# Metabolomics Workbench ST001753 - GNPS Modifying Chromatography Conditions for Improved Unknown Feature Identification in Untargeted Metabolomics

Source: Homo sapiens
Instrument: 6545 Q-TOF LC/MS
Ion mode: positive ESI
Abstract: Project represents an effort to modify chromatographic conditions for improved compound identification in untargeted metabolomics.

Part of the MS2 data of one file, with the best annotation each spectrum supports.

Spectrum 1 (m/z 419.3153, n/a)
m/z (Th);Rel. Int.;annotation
167.0328;0.021;C8H7O4+
149.0228;0.561;C8H5O3+
86.1046;0.022;
85.1014;0.591;C6H13+
72.0884;0.022;
71.0858;1.000;C5H11+
57.0702;0.596;C4H9+
43.0548;0.189;C3H7+
Identity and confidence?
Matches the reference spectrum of Bis(3,5,5-trimethylhexyl) phthalate. Formula C26H42O4, ion [M+H]+, structure CC(CCOC(=O)c1ccccc1C(=O)OCCC(C)CC(C)(C)C)CC(C)(C)C. Isomers are not excluded.

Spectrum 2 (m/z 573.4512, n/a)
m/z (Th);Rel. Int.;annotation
573.4481;1.000;precursor
555.4407;0.460;C36H59O4+ loss of H2O
537.4257;0.153;
519.4181;0.105;C36H55O2+ loss of 3 H2O
449.3260;0.105;C27H45O5+ loss of C9H16
431.3157;0.113;C27H43O4+ loss of C9H18O
385.3441;0.170;C27H45O+ loss of C9H16O4
279.2306;0.090;C18H31O2+
171.1005;0.272;C9H15O3+
161.1315;0.094;C12H17+
125.0956;0.312;C8H13O+
107.0852;0.089;C8H11+
97.1013;0.155;C7H13+
81.0696;0.073;C6H9+
Identity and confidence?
Tentative composition C36H61O5+.

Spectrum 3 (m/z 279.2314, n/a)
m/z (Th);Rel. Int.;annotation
279.2294;0.094;precursor
135.1162;0.106;C10H15+ loss of C8H16O2
123.1170;0.140;C9H15+ loss of C9H16O2
121.1013;0.111;C9H13+ loss of C9H18O2
109.1017;0.231;C8H13+ loss of C10H18O2
95.0855;0.787;C7H11+ loss of C11H20O2
93.0702;0.140;C7H9+ loss of C11H22O2
83.0864;0.115;
81.0700;1.000;C6H9+ loss of C12H22O2
79.0542;0.169;C6H7+
69.0700;0.225;C5H9+
67.0547;0.722;C5H7+
57.0698;0.103;C4H9+
55.0549;0.124;C4H7+
Best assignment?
The ion is C18H31O2+. Class: Fatty Acyls.

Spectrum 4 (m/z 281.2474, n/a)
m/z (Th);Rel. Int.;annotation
123.1164;0.194;C9H15+ loss of C9H18O2
119.0852;0.144;C9H11+ loss of C9H22O2
109.1016;0.327;C8H13+ loss of C10H20O2
97.1012;0.389;C7H13+ loss of C11H20O2
95.0857;0.685;C7H11+ loss of C11H22O2
85.1013;0.245;C6H13+ loss of C12H20O2
83.0857;0.734;C6H11+ loss of C12H22O2
81.0700;0.789;C6H9+
71.0858;0.719;C5H11+
69.0700;0.934;C5H9+
67.0545;0.311;C5H7+
57.0702;1.000;C4H9+
55.0546;0.547;C4H7+
43.0547;0.432;C3H7+
Which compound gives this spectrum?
The ion is C18H33O2+.

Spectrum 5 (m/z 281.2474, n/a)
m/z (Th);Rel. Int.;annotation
123.1166;0.176;C9H15+ loss of C9H18O2
119.0849;0.195;C9H11+ loss of C9H22O2
109.1009;0.335;C8H13+ loss of C10H20O2
97.1012;0.366;C7H13+ loss of C11H20O2
95.0856;0.764;C7H11+ loss of C11H22O2
85.1010;0.205;C6H13+ loss of C12H20O2
83.0858;0.586;C6H11+ loss of C12H22O2
81.0700;0.811;C6H9+
71.0856;0.810;C5H11+
69.0700;1.000;C5H9+
67.0546;0.372;C5H7+
57.0700;0.911;C4H9+
55.0545;0.714;C4H7+
43.0546;0.401;C3H7+
Best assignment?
The ion is C18H33O2+.

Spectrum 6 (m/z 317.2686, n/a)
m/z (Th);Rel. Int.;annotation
245.2257;0.435;C18H29+ loss of H8O4
161.1326;0.317;C12H17+ loss of C6H20O4
151.1118;0.301;C10H15O+ loss of C8H22O3
147.1155;0.324;C11H15+ loss of C7H22O4
105.0709;0.550;
97.1005;0.730;C7H13+
95.0878;0.370;
83.0855;0.905;C6H11+
81.0696;0.333;C6H9+
71.0848;0.302;C5H11+
69.0694;1.000;C5H9+
57.0700;0.922;C4H9+
55.0544;0.576;C4H7+
43.0547;0.495;C3H7+
Which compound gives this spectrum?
The ion is C18H37O4+.

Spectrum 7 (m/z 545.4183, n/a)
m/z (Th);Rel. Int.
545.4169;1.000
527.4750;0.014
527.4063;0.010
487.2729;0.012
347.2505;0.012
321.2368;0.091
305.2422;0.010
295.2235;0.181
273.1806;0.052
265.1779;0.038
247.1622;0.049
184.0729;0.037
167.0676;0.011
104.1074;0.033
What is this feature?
Not annotated.

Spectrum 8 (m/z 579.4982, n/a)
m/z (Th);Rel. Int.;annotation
579.4960;1.000;precursor
561.4868;0.932;C36H65O4+ loss of H2O
543.4763;0.226;C36H63O3+ loss of 2 H2O
279.2294;0.145;
263.2368;0.188;C18H31O+
185.1164;0.141;C10H17O3+
171.1008;0.362;C9H15O3+
125.0960;0.167;C8H13O+
123.1163;0.146;C9H15+
107.0856;0.129;C8H11+
97.1012;0.163;C7H13+
95.0854;0.135;C7H11+
83.0863;0.156;
57.0698;0.135;C4H9+
Best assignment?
Tentative composition C36H67O5+.

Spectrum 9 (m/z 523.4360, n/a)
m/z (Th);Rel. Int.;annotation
523.4343;0.316;precursor
505.4238;0.729;C32H57O4+ loss of H2O
487.4144;0.325;C32H55O3+ loss of 2 H2O
469.4016;0.228;C32H53O2+ loss of 3 H2O
377.3766;0.289;C26H49O+ loss of C6H10O4
225.1842;0.260;C14H25O2+
129.0546;0.873;C6H9O3+
115.0388;0.281;C5H7O3+
111.1166;0.205;C8H15+
111.0440;1.000;C6H7O2+
101.0595;0.599;C5H9O2+
87.0443;0.226;C4H7O2+
83.0487;0.259;C5H7O+
57.0699;0.403;C4H9+
Identity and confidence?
Tentative composition C32H59O5+.

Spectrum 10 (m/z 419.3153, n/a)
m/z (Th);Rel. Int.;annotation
149.0226;0.908;C8H5O3+
85.1012;0.523;C6H13+
71.0856;1.000;C5H11+
57.0701;0.677;C4H9+
43.0545;0.171;C3H7+
Identity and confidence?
Neutral formula C26H42O4 ([M+H]+); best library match Bis(3,5,5-trimethylhexyl) phthalate, SMILES CC(CCOC(=O)c1ccccc1C(=O)OCCC(C)CC(C)(C)C)CC(C)(C)C. No standard was run, so an isomer is possible.

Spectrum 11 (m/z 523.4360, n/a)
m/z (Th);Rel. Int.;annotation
523.4323;0.360;precursor
505.4235;0.950;C32H57O4+ loss of H2O
487.4122;0.295;C32H55O3+ loss of 2 H2O
469.4012;0.453;C32H53O2+ loss of 3 H2O
225.1827;0.235;
129.0545;0.619;C6H9O3+
115.0382;0.429;C5H7O3+
111.1162;0.327;C8H15+
111.0434;1.000;C6H7O2+
101.0599;0.257;C5H9O2+
87.0439;0.564;C4H7O2+
71.0857;0.275;C5H11+
69.0701;0.252;C5H9+
57.0698;0.418;C4H9+
Annotation?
Tentative composition C32H59O5+.

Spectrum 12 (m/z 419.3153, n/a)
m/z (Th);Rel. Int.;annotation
167.0341;0.030;C8H7O4+
149.0230;0.736;C8H5O3+
85.1013;0.489;C6H13+
71.0860;1.000;C5H11+
57.0702;0.570;C4H9+
43.0547;0.137;C3H7+
Best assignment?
[M+H]+ of Bis(3,5,5-trimethylhexyl) phthalate (C26H42O4); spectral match. CC(CCOC(=O)c1ccccc1C(=O)OCCC(C)CC(C)(C)C)CC(C)(C)C No standard was run, so an isomer is possible.

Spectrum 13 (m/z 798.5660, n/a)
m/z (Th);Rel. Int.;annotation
798.5610;0.058;precursor
781.5554;0.147;
780.5527;1.000;C44H79NO8P+ loss of H2O
184.0729;0.673;C5H15NO4P+
86.0964;0.024;
What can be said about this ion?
Lipid PC 36:4;O (C44H80NO9P, [M+H]+); chains and positions are not fixed.

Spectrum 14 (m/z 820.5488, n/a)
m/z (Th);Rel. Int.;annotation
820.5459;1.000;precursor
803.5362;0.011;
802.5353;0.049;C44H78NNaO8P+ loss of H2O
762.4751;0.016;
761.4711;0.132;C41H71NaO9P+ loss of C3H9N
638.4828;0.007;
637.4792;0.094;
184.0729;0.038;
146.9814;0.007;C2H5NaO4P+
86.0966;0.031;C5H12N+
Annotation?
Likely formula C44H80NO9P ([M+Na]+, ion C44H80NNaO9P+). Class: Glycerophospholipids.

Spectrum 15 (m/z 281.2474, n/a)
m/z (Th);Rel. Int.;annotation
123.1167;0.156;C9H15+ loss of C9H18O2
109.1011;0.274;C8H13+ loss of C10H20O2
97.1011;0.336;C7H13+ loss of C11H20O2
95.0854;0.581;C7H11+ loss of C11H22O2
93.0694;0.124;C7H9+ loss of C11H24O2
85.1011;0.244;C6H13+ loss of C12H20O2
83.0857;0.438;C6H11+ loss of C12H22O2
81.0700;0.661;C6H9+
71.0857;0.864;C5H11+
69.0699;0.664;C5H9+
67.0544;0.349;C5H7+
57.0702;1.000;C4H9+
55.0545;0.481;C4H7+
43.0547;0.424;C3H7+
Identity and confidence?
The ion is C18H33O2+.
Structure candidates for C18H34O3 [M+H-H2O]+, most likely first: 10-Oxooctadecanoic acid, CCCCCCCCC(=O)CCCCCCCCC(=O)O (30%); FA 18:1+1O, CCCCCCCCC1OC1CCCCCCCC(=O)O (3%); not listed (67%)

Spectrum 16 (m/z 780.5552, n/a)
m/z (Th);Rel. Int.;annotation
780.5523;1.000;precursor
185.0739;0.022;
184.0724;0.888;C5H15NO4P+
Best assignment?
Fragments are those of a phosphatidylcholine. Mass fits PC 36:5, C44H78NO8P, as [M+H]+.

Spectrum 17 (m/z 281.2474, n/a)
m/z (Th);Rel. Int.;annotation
123.1165;0.114;C9H15+ loss of C9H18O2
109.1013;0.271;C8H13+ loss of C10H20O2
97.1013;0.270;C7H13+ loss of C11H20O2
95.0856;0.524;C7H11+ loss of C11H22O2
93.0696;0.131;C7H9+ loss of C11H24O2
85.1013;0.205;C6H13+ loss of C12H20O2
83.0857;0.396;C6H11+ loss of C12H22O2
81.0702;0.630;C6H9+
71.0858;0.681;C5H11+
69.0702;0.576;C5H9+
67.0547;0.322;C5H7+
57.0703;1.000;C4H9+
55.0546;0.430;C4H7+
43.0547;0.372;C3H7+
What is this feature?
The ion is C18H33O2+.
Structure candidates for C18H34O3 [M+H-H2O]+, most likely first: 10-Oxooctadecanoic acid, CCCCCCCCC(=O)CCCCCCCCC(=O)O (30%); FA 18:1+1O, CCCCCCCCC1OC1CCCCCCCC(=O)O (3%); not listed (67%)

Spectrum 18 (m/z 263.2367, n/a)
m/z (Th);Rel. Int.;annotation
161.1316;0.425;C12H17+ loss of C6H14O
135.1166;0.386;C10H15+ loss of C8H16O
133.1015;0.551;C10H13+ loss of C8H18O
123.1172;0.298;C9H15+ loss of C9H16O
109.1007;0.612;C8H13+ loss of C10H18O
95.0856;1.000;C7H11+ loss of C11H20O
93.0701;0.445;C7H9+ loss of C11H22O
91.0544;0.300;C7H7+ loss of C11H24O
81.0703;0.931;C6H9+ loss of C12H22O
71.0849;0.377;C5H11+ loss of C13H20O
67.0544;0.592;C5H7+ loss of C13H24O
57.0700;0.949;C4H9+
55.0544;0.369;C4H7+
43.0549;0.275;C3H7+
Annotation?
The ion is C18H31O+.

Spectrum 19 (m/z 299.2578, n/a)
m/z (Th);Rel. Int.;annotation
137.1334;0.207;
133.1007;0.206;C10H13+ loss of C8H22O3
123.1155;0.357;
109.1006;0.314;C8H13+ loss of C10H22O3
97.1014;0.579;C7H13+
95.0859;0.731;C7H11+
83.0857;0.675;C6H11+
81.0701;0.718;C6H9+
71.0858;1.000;C5H11+
69.0699;0.848;C5H9+
67.0549;0.355;C5H7+
57.0704;0.726;C4H9+
55.0548;0.488;C4H7+
43.0550;0.264;C3H7+
Annotation?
The ion is C18H35O3+. Class: Fatty Acyls.

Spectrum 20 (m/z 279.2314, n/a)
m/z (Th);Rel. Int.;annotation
137.1326;0.123;C10H17+ loss of C8H14O2
121.0997;0.157;
109.1013;0.281;C8H13+ loss of C10H18O2
107.0856;0.206;C8H11+ loss of C10H20O2
95.0859;0.716;C7H11+ loss of C11H20O2
83.0853;0.163;C6H11+ loss of C12H20O2
83.0490;0.125;C5H7O+ loss of C13H24O
81.0702;1.000;C6H9+ loss of C12H22O2
79.0543;0.120;C6H7+
71.0857;0.130;C5H11+
69.0703;0.327;C5H9+
67.0542;0.643;C5H7+
57.0703;0.327;C4H9+
55.0545;0.163;C4H7+
Annotation?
The ion is C18H31O2+.

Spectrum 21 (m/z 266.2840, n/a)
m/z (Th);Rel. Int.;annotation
266.2834;1.000;precursor
109.1015;0.350;C8H13+ loss of C10H23N
97.1015;0.192;C7H13+ loss of C11H23N
95.0855;0.640;C7H11+ loss of C11H25N
83.0854;0.299;C6H11+ loss of C12H25N
81.0701;0.557;C6H9+ loss of C12H27N
70.0648;0.078;C4H8N+ loss of C14H28
69.0701;0.760;C5H9+ loss of C13H27N
67.0544;0.554;C5H7+ loss of C13H29N
57.0707;0.281;C4H9+
56.0502;0.307;C3H6N+
55.0546;0.780;C4H7+
43.0541;0.153;C3H7+
41.0385;0.079;C3H5+
Annotation?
The ion is C18H36N+.

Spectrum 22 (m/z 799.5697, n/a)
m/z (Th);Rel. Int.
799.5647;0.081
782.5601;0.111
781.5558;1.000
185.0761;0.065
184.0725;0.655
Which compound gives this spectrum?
Unknown.

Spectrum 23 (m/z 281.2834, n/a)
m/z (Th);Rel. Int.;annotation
123.1166;0.149;C9H15+ loss of C10H22O
111.1167;0.098;C8H15+ loss of C11H22O
109.1012;0.295;C8H13+ loss of C11H24O
97.1012;0.400;C7H13+ loss of C12H24O
95.0857;0.577;C7H11+ loss of C12H26O
85.1013;0.128;C6H13+ loss of C13H24O
83.0857;0.700;C6H11+ loss of C13H26O
81.0700;0.642;C6H9+
71.0858;0.396;C5H11+
69.0701;1.000;C5H9+
67.0545;0.311;C5H7+
57.0702;0.604;C4H9+
55.0546;0.514;C4H7+
43.0548;0.235;C3H7+
What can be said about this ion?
The ion is C19H37O+.

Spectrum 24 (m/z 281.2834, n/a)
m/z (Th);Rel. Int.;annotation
123.1167;0.131;C9H15+ loss of C10H22O
111.1166;0.090;C8H15+ loss of C11H22O
109.1012;0.301;C8H13+ loss of C11H24O
97.1011;0.388;C7H13+ loss of C12H24O
95.0856;0.523;C7H11+ loss of C12H26O
85.1013;0.079;C6H13+ loss of C13H24O
83.0858;0.578;C6H11+ loss of C13H26O
81.0701;0.576;C6H9+
71.0858;0.308;C5H11+
69.0701;1.000;C5H9+
67.0545;0.294;C5H7+
57.0702;0.560;C4H9+
55.0546;0.420;C4H7+
43.0547;0.183;C3H7+
Which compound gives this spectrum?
The ion is C19H37O+.

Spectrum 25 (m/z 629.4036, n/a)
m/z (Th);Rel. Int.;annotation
629.4014;1.000;precursor
597.4498;0.006;
454.3709;0.015;
453.3687;0.125;C29H50NaO2+ loss of C6H8O6
199.0201;0.289;C6H8NaO6+
181.0091;0.013;
163.0017;0.011;
151.1457;0.007;
133.0861;0.007;
104.1075;0.007;
Identity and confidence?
Likely formula C35H58O8 ([M+Na]+, ion C35H58NaO8+).
Structure candidates for C35H58O8 [M+Na]+, most likely first: Cc1c(C)c2c(c(C)c1OC1OC(C(=O)O)C(O)C(O)C1O)CCC(C)(CCCC(C)CCCC(C)CCCC(C)C)O2 (in silico) (14%); not listed (86%)

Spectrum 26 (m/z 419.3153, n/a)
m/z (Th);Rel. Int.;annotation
149.0228;1.000;C8H5O3+
85.1013;0.298;C6H13+
71.0858;0.621;C5H11+
57.0703;0.356;C4H9+
43.0545;0.110;C3H7+
What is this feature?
Ion C26H43O4+; neutral C26H42O4, RDBE 6; structure open.

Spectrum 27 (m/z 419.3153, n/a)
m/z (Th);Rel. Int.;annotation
150.0259;0.026;
149.0228;1.000;C8H5O3+
85.1012;0.357;C6H13+
71.0858;0.611;C5H11+
57.0701;0.390;C4H9+
43.0546;0.133;C3H7+
What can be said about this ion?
Bis(3,5,5-trimethylhexyl) phthalate, C26H42O4, [M+H]+, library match (level 2). SMILES O=C(OCCC(C)CC(C)(C)C)c1ccccc1C(=O)OCCC(C)CC(C)(C)C No standard was run, so an isomer is possible.

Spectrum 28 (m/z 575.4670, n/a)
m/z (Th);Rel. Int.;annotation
575.4625;0.892;precursor
558.4572;0.200;
557.4545;1.000;C36H61O4+ loss of H2O
539.4439;0.172;C36H59O3+ loss of 2 H2O
521.4358;0.146;C36H57O2+ loss of 3 H2O
403.3545;0.406;C27H47O2+ loss of C9H16O3
389.3386;0.185;
279.2304;0.160;C18H31O2+
265.2143;0.117;
171.1014;0.328;C9H15O3+
155.1067;0.099;C9H15O2+
125.0951;0.196;C8H13O+
97.1014;0.117;C7H13+
95.0853;0.117;C7H11+
Identity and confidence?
The ion is C36H63O5+.

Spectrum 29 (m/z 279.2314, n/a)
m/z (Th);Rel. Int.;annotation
279.2307;0.135;precursor
135.1156;0.096;C10H15+ loss of C8H16O2
123.1165;0.162;C9H15+ loss of C9H16O2
121.1010;0.225;C9H13+ loss of C9H18O2
109.1010;0.355;C8H13+ loss of C10H18O2
107.0849;0.142;C8H11+ loss of C10H20O2
95.0855;0.800;C7H11+ loss of C11H20O2
93.0709;0.190;
81.0699;1.000;C6H9+ loss of C12H22O2
69.0699;0.310;C5H9+
67.0548;0.562;C5H7+
57.0695;0.114;C4H9+
55.0546;0.106;C4H7+
43.0546;0.173;C3H7+
Best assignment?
The ion is C18H31O2+.

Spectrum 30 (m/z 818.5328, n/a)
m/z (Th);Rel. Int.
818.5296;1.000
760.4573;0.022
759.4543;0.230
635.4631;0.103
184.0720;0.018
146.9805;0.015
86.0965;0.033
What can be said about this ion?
No confident match or formula.

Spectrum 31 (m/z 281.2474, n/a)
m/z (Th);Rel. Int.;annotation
123.1166;0.191;C9H15+ loss of C9H18O2
111.1158;0.135;C8H15+ loss of C10H18O2
109.1009;0.348;C8H13+ loss of C10H20O2
97.1014;0.337;C7H13+ loss of C11H20O2
95.0855;0.658;C7H11+ loss of C11H22O2
85.1009;0.194;C6H13+ loss of C12H20O2
83.0858;0.542;C6H11+ loss of C12H22O2
81.0700;0.681;C6H9+
71.0861;0.547;C5H11+
69.0700;1.000;C5H9+
67.0546;0.335;C5H7+
57.0702;0.971;C4H9+
55.0548;0.542;C4H7+
43.0548;0.450;C3H7+
What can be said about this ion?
The ion is C18H33O2+.
Structure candidates for C18H34O3 [M+H-H2O]+, most likely first: 10-Oxooctadecanoic acid, CCCCCCCCC(=O)CCCCCCCCC(=O)O (30%); FA 18:1+1O, CCCCCCCCC1OC1CCCCCCCC(=O)O (3%); not listed (67%)

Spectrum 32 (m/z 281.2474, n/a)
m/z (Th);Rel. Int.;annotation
133.1010;0.145;C10H13+ loss of C8H20O2
123.1162;0.135;C9H15+ loss of C9H18O2
109.1008;0.301;C8H13+ loss of C10H20O2
97.1009;0.281;C7H13+ loss of C11H20O2
95.0858;0.489;C7H11+ loss of C11H22O2
85.1014;0.182;C6H13+ loss of C12H20O2
83.0856;0.518;C6H11+ loss of C12H22O2
81.0702;0.660;C6H9+
71.0856;0.477;C5H11+
69.0701;0.719;C5H9+
67.0544;0.389;C5H7+
57.0702;1.000;C4H9+
55.0544;0.451;C4H7+
43.0544;0.244;C3H7+
What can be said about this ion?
The ion is C18H33O2+.

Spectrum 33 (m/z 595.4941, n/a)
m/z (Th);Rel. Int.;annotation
577.4838;0.750;C36H65O5+ loss of H2O
560.4735;0.287;
559.4713;1.000;C36H63O4+ loss of 2 H2O
435.3451;0.409;C27H47O4+ loss of C9H20O2
391.3560;0.790;C26H47O2+
375.3626;0.411;C26H47O+
357.3516;0.169;C26H45+
279.2315;0.523;C18H31O2+
185.1165;0.904;C10H17O3+
139.1121;0.344;C9H15O+
121.1002;0.209;C9H13+
97.1006;0.207;C7H13+
83.0858;0.207;C6H11+
81.0701;0.279;C6H9+
Identity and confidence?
Tentative composition C36H67O6+.
